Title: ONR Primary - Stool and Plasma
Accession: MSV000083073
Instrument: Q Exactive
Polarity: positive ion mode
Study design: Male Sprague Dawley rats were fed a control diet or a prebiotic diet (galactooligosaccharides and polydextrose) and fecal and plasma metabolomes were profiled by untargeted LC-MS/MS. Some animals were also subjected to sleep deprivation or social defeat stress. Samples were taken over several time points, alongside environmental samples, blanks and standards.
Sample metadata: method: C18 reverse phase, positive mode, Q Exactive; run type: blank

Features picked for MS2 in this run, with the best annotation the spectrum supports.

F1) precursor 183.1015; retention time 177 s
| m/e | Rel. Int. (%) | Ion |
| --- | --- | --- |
| 95.0497 | 76 | C6H7O+ loss of C4H8O2 |
| 95.0856 | 31 | C7H11+ loss of C3H4O3 |
| 109.1016 | 26 | C8H13+ loss of C2H2O3 |
| 113.9641 | 59 |  |
| 123.0444 | 100 | C7H7O2+ loss of C3H8O |
| 123.0809 | 46 | C8H11O+ loss of C2H4O2 |
| 131.9743 | 46 |  |
| 137.0960 | 99 | C9H13O+ loss of CH2O2 |
| 139.0756 | 49 | C8H11O2+ loss of C2H4O |
| 140.0473 | 26 | C7H8O3+• |
| 155.0858 | 50 |  |
| 165.0909 | 85 | C10H13O2+ loss of H2O |
| 183.0987 | 25 |  |
| 183.1026 | 34 | precursor |
ID: Ion formula C10H15O3+; adduct and structure open.

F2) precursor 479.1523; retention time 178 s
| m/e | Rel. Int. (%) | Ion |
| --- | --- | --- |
| 107.0495 | 100 | C7H7O+ |
| 108.0527 | 4 |  |
| 135.0415 | 12 | C6H8NaO2+ |
| 149.0576 | 14 | C7H10NaO2+ |
| 179.0314 | 63 | C7H8NaO4+ |
| 185.0416 | 22 | C6H10NaO5+ |
| 193.0473 | 36 | C8H10NaO4+ |
| 291.0845 | 3 |  |
| 331.0999 | 34 | C12H20NaO9+ |
| 447.1259 | 38 | C20H24NaO10+ loss of CH4O |
| 461.1416 | 27 | C21H26NaO10+ loss of H2O |
| 462.1496 | 3 |  |
| 479.1524 | 100 | precursor |
ID: Ion C21H28NaO11+, likely [M+Na]+ of C21H28O11; structure open.

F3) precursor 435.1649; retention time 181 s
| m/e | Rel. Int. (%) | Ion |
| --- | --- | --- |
| 107.0497 | 19 | C7H7O+ |
| 159.0801 | 9 | C11H11O+ |
| 167.0701 | 57 | C9H11O3+ |
| 173.0597 | 8 | C11H9O2+ |
| 181.0494 | 100 | C9H9O4+ |
| 187.0756 | 10 | C12H11O2+ |
| 201.0546 | 12 | C12H9O3+ |
| 219.1021 | 10 | C13H15O3+ |
| 233.0808 | 86 | C13H13O4+ |
| 234.0848 | 7 |  |
| 263.0898 | 11 |  |
| 387.1447 | 8 | C21H23O7+ loss of CH4O2 |
| 417.1543 | 30 | C22H25O8+ loss of H2O |
| 435.1643 | 51 | precursor |
ID: Ion C22H27O9+, likely [M+H]+ of C22H26O9; structure open. Likely class: Furanoid lignans.
Structure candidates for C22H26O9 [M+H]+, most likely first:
Ciwujiatone, COc1cc(C(=O)C2COC(c3cc(OC)c(O)c(OC)c3)C2CO)cc(OC)c1O (0.45)
other (0.55)

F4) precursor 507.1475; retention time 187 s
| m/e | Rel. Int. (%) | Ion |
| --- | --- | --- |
| 107.0495 | 51 | C7H7O+ |
| 137.0595 | 3 |  |
| 177.0523 | 100 | C8H10NaO3+ |
| 179.0315 | 6 | C7H8NaO4+ |
| 221.0418 | 7 | C9H10NaO5+ |
| 239.0526 | 84 | C9H12NaO6+ |
| 240.0553 | 4 |  |
| 507.1472 | 52 | precursor |
ID: Ion C22H28NaO12+, likely [M+Na]+ of C22H28O12; structure open.

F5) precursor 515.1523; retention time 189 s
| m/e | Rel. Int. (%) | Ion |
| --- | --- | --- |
| 53.0079 | 1 |  |
| 191.0318 | 3 | C8H8NaO4+ |
| 205.0472 | 2 | C9H10NaO4+ |
| 206.0549 | 21 | C9H11NaO4+• |
| 207.0627 | 14 | C9H12NaO4+ |
| 232.0706 | 3 | C11H13NaO4+• |
| 331.0789 | 20 | C15H16NaO7+ |
| 443.4285 | 2 |  |
| 515.1520 | 100 | precursor |
ID: Ion C24H28NaO11+, likely [M+Na]+ of C24H28O11; structure open.
Structure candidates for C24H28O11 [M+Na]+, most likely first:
COc1cc(CO)cc(OC)c1OC1OC(COC(=O)C=Cc2ccc(O)cc2)C(O)C(O)C1O (in silico) (0.11)
COc1cc(OC)c(OC2OC(COC(=O)C=Cc3ccc(O)cc3)C(O)C(O)C2O)c(OC)c1 (in silico) (0.05)
COc1cc(OC2OC(COC(=O)C=Cc3ccc(O)cc3)C(O)C(O)C2O)cc(OC)c1OC (in silico) (0.04)
other (0.80)

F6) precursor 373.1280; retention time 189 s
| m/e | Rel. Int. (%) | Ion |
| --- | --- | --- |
| 151.0393 | 26 | C8H7O3+ |
| 167.0702 | 32 | C9H11O3+ |
| 191.0706 | 20 | C11H11O3+ |
| 221.1166 | 14 | C13H17O3+ |
| 252.0776 | 17 | C16H12O3+• |
| 253.0862 | 44 | C16H13O3+ |
| 268.0729 | 14 | C16H12O4+• |
| 283.0959 | 18 |  |
| 311.0903 | 16 |  |
| 313.1066 | 38 | C18H17O5+ loss of C2H4O2 |
| 327.1233 | 17 | C19H19O5+ loss of CH2O2 |
| 341.1021 | 100 | C19H17O6+ loss of CH4O |
| 342.1073 | 20 |  |
| 373.1244 | 43 | precursor |
ID: Ion formula C20H21O7+; adduct and structure open.

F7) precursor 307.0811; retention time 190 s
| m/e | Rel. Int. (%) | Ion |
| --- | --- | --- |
| 69.0342 | 13 | C4H5O+ |
| 81.0344 | 4 | C5H5O+ |
| 107.0861 | 4 | C8H11+ |
| 127.0391 | 11 | C6H7O3+ |
| 135.0810 | 5 | C9H11O+ |
| 145.0286 | 6 | C9H5O2+ |
| 147.0440 | 9 | C9H7O2+ |
| 163.0391 | 100 | C9H7O3+ |
| 164.0424 | 5 |  |
| 243.1379 | 11 |  |
| 261.1492 | 7 |  |
| 289.1419 | 6 |  |
| 289.1802 | 6 |  |
| 307.0838 | 6 | precursor |
ID: Ion formula C15H15O7+; adduct and structure open.

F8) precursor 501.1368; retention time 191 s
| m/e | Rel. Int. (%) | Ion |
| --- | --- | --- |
| 123.0442 | 10 | C7H7O2+ |
| 145.0259 | 14 | C7H6NaO2+ |
| 177.0160 | 1 | C7H6NaO4+ |
| 185.0419 | 13 | C6H10NaO5+ |
| 192.0392 | 17 | C8H9NaO4+• |
| 193.0470 | 3 | C8H10NaO4+ |
| 216.0390 | 1 |  |
| 217.0470 | 10 | C10H10NaO4+ |
| 307.0789 | 3 | C13H16NaO7+ |
| 331.0768 | 3 |  |
| 339.0832 | 1 |  |
| 379.0997 | 1 | C16H20NaO9+ |
| 457.1429 | 2 |  |
| 501.1365 | 100 | precursor |
ID: Ion C23H26NaO11+, likely [M+Na]+ of C23H26O11; structure open. Likely class: Organooxygen compounds.
Structure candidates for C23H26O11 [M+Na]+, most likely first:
COc1cc(C=CC(=O)OCc2ccc(OC3OC(CO)C(O)C(O)C3O)c(O)c2)ccc1O (in silico) (0.11)
other (0.89)

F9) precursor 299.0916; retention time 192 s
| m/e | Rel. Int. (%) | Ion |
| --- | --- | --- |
| 105.0702 | 7 | C8H9+ |
| 123.0443 | 35 | C7H7O2+ |
| 133.0647 | 13 | C9H9O+ |
| 137.0597 | 4 | C8H9O2+ |
| 147.0441 | 14 | C9H7O2+ |
| 151.0391 | 7 | C8H7O3+ |
| 161.0597 | 11 | C10H9O2+ |
| 177.0551 | 14 | C10H9O3+ |
| 189.0547 | 26 | C11H9O3+ |
| 207.0652 | 100 | C11H11O4+ loss of C6H4O |
| 208.0689 | 6 |  |
| 239.0696 | 4 |  |
| 271.0966 | 6 | C16H15O4+ loss of CO |
| 299.0908 | 38 | precursor |
ID: Ion C17H15O5+, likely [M+H]+ of C17H14O5; structure open.
Structure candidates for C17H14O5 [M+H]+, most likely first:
COc1ccc(C=C2COc3cc(O)ccc3C2=O)cc1O (0.07)
COc1cc(C=C2COc3cc(O)ccc3C2=O)ccc1O (0.05)
O=C1C(=Cc2ccc(O)c(O)c2)CCc2cc(O)c(O)cc21 (0.05)
other (0.83)

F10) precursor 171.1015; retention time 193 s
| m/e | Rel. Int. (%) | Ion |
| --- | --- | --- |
| 55.0187 | 9 | C3H3O+ |
| 55.0550 | 97 | C4H7+ |
| 67.0549 | 19 | C5H7+ |
| 69.0342 | 10 | C4H5O+ |
| 69.0706 | 14 | C5H9+ |
| 79.0548 | 20 | C6H7+ loss of C3H8O3 |
| 81.0704 | 18 | C6H9+ loss of C3H6O3 |
| 83.0494 | 8 | C5H7O+ loss of C4H8O2 |
| 83.0861 | 65 | C6H11+ loss of C3H4O3 |
| 93.0703 | 7 | C7H9+ loss of C2H6O3 |
| 97.1016 | 100 | C7H13+ loss of C2H2O3 |
| 107.0859 | 22 | C8H11+ loss of CH2O2 + H2O |
| 125.0961 | 25 | C8H13O+ loss of CH2O2 |
| 148.9771 | 10 |  |
ID: Ion formula C9H15O3+; adduct and structure open. Likely class: Lactones.

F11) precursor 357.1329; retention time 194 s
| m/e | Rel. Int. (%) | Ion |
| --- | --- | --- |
| 55.0186 | 23 | C3H3O+ |
| 137.0596 | 100 | C8H9O2+ |
| 161.0596 | 24 | C10H9O2+ |
| 177.0544 | 46 | C10H9O3+ |
| 185.0597 | 29 | C12H9O2+ |
| 203.0701 | 93 | C12H11O3+ |
| 215.0699 | 62 | C13H11O3+ |
| 277.0858 | 43 | C18H13O3+ loss of C2H8O3 |
| 289.0862 | 20 | C19H13O3+ loss of CH8O3 |
| 307.0963 | 41 | C19H15O4+ loss of CH6O2 |
| 309.1117 | 38 | C19H17O4+ loss of CH4O2 |
| 321.1111 | 22 |  |
| 327.1223 | 27 | C19H19O5+ loss of CH2O |
| 357.1308 | 49 | precursor |
ID: Ion formula C20H21O6+; adduct and structure open.
Structure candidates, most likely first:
Balanophonin, COc1cc(C2Oc3c(OC)cc(C=CC=O)cc3C2CO)ccc1O as [M+H]+ (0.17)
Erythro-Guaiacylglycerol-beta-coniferyl aldehyde ether, COc1cc(C(O)C(CO)Oc2ccc(C=CC=O)cc2OC)ccc1O as [M+H-H2O]+ (0.04)
Pluviatilol, COc1cc(C2OCC3C(c4ccc5c(c4)OCO5)OCC23)ccc1O as [M+H]+ (0.03)
other (0.76)

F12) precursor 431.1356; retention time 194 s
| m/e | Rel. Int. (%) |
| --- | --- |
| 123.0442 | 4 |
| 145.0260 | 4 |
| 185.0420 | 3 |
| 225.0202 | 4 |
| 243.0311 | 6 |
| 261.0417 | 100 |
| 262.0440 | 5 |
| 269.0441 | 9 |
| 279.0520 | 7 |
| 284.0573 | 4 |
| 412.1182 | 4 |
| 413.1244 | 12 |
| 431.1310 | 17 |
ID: Unassigned.

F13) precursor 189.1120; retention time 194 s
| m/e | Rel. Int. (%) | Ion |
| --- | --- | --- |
| 55.0549 | 22 | C4H7+ |
| 83.0861 | 25 | C6H11+ |
| 97.1015 | 100 | C7H13+ loss of C2H4O4 |
| 105.0700 | 35 | C8H9+ loss of CH8O4 |
| 107.0856 | 23 | C8H11+ loss of CH6O4 |
| 119.0858 | 19 |  |
| 125.0961 | 85 | C8H13O+ loss of CH2O2 + H2O |
| 129.0699 | 19 |  |
| 133.0648 | 23 |  |
| 157.0649 | 19 |  |
| 161.0599 | 51 |  |
| 161.0954 | 44 |  |
| 174.0675 | 18 |  |
| 189.1117 | 28 | precursor |
ID: Ion formula C9H17O4+; adduct and structure open.

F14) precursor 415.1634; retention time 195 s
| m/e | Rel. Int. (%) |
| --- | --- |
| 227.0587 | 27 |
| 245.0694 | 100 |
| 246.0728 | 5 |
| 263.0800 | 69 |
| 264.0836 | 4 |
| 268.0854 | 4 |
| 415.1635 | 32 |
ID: Not annotated.

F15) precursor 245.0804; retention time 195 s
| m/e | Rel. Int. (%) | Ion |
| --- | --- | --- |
| 67.0549 | 6 | C5H7+ |
| 95.0495 | 5 | C6H7O+ |
| 107.0494 | 37 | C7H7O+ |
| 110.0365 | 7 |  |
| 123.0441 | 89 | C7H7O2+ |
| 135.0440 | 79 | C8H7O2+ |
| 137.0598 | 5 | C8H9O2+ |
| 147.0439 | 6 | C9H7O2+ loss of C5H6O2 |
| 153.0546 | 24 | C8H9O3+ loss of C6H4O |
| 171.0802 | 6 | C12H11O+ loss of C2H2O3 |
| 181.0646 | 7 | C13H9O+ loss of CH2O2 + H2O |
| 199.0752 | 36 | C13H11O2+ loss of CH2O2 |
| 227.0705 | 28 | C14H11O3+ loss of H2O |
| 245.0807 | 100 | precursor |
ID: Ion formula C14H13O4+; adduct and structure open. Likely class: Stilbenes.

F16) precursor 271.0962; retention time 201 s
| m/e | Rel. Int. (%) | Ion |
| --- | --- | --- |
| 91.0547 | 12 | C7H7+ |
| 119.0493 | 14 | C8H7O+ |
| 149.0229 | 19 | C8H5O3+ |
| 155.0856 | 15 | C12H11+ |
| 165.0698 | 48 | C13H9+ |
| 183.0804 | 52 | C13H11O+ loss of C3H4O3 |
| 193.0645 | 18 | C14H9O+ loss of C2H6O3 |
| 211.0755 | 53 | C14H11O2+ loss of C2H4O2 |
| 215.0700 | 22 | C13H11O3+ loss of C3H4O |
| 221.0592 | 18 | C15H9O2+ loss of CH6O2 |
| 225.1275 | 14 |  |
| 239.0693 | 16 |  |
| 243.1006 | 12 |  |
| 271.0962 | 100 | precursor |
ID: Ion C16H15O4+, likely [M+H]+ of C16H14O4; structure open.
Structure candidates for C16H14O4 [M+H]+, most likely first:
COc1cc(C=Cc2ccc(O)c(C=O)c2)ccc1O (0.34)
COc1cc(C=Cc2ccc(O)cc2)cc(C=O)c1O (in silico) (0.03)
other (0.63)

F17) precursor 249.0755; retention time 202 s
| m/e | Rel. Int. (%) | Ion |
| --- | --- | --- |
| 105.0339 | 13 | C7H5O+ |
| 119.0494 | 10 | C8H7O+ |
| 147.0440 | 100 | C9H7O2+ |
| 148.0468 | 6 |  |
| 165.0550 | 3 |  |
| 218.0517 | 4 |  |
| 249.0756 | 22 | precursor |
ID: Ion formula C13H13O5+; adduct and structure open.

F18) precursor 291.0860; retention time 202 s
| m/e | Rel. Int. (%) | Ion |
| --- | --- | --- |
| 69.0340 | 8 | C4H5O+ |
| 81.0340 | 14 | C5H5O+ |
| 97.0288 | 6 | C5H5O2+ |
| 109.0290 | 6 | C6H5O2+ |
| 119.0493 | 4 | C8H7O+ |
| 127.0390 | 3 |  |
| 145.0651 | 4 | C10H9O+ |
| 147.0440 | 100 | C9H7O2+ |
| 148.0475 | 4 |  |
| 175.1115 | 4 |  |
| 227.1424 | 9 |  |
| 245.1530 | 8 |  |
| 273.1487 | 3 |  |
| 291.0871 | 19 | precursor |
ID: Ion formula C15H15O6+; adduct and structure open. Likely class: Cinnamic acids and derivatives.

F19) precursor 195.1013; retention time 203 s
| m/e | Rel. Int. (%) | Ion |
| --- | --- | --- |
| 79.0547 | 37 | C6H7+ |
| 81.0704 | 40 | C6H9+ |
| 93.0703 | 65 | C7H9+ |
| 107.0495 | 40 | C7H7O+ loss of C4H8O2 |
| 111.0448 | 31 | C6H7O2+ loss of C5H8O |
| 121.1013 | 46 | C9H13+ loss of C2H2O3 |
| 131.0854 | 81 | C10H11+ loss of CH2O2 + H2O |
| 135.0441 | 100 | C8H7O2+ loss of C3H8O |
| 135.0805 | 47 | C9H11O+ loss of C2H4O2 |
| 145.0278 | 31 |  |
| 149.0963 | 93 | C10H13O+ loss of CH2O2 |
| 177.0546 | 83 |  |
| 177.0910 | 83 | C11H13O2+ loss of H2O |
| 195.1008 | 75 | precursor |
ID: Ion formula C11H15O3+; adduct and structure open.

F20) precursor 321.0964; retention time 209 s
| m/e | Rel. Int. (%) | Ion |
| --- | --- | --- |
| 69.0342 | 16 | C4H5O+ |
| 127.0391 | 9 | C6H7O3+ |
| 145.0283 | 27 | C9H5O2+ |
| 159.0440 | 7 | C10H7O2+ |
| 177.0545 | 100 | C10H9O3+ |
| 178.0577 | 7 |  |
| 321.0954 | 6 | precursor |
ID: Ion formula C16H17O7+; adduct and structure open.
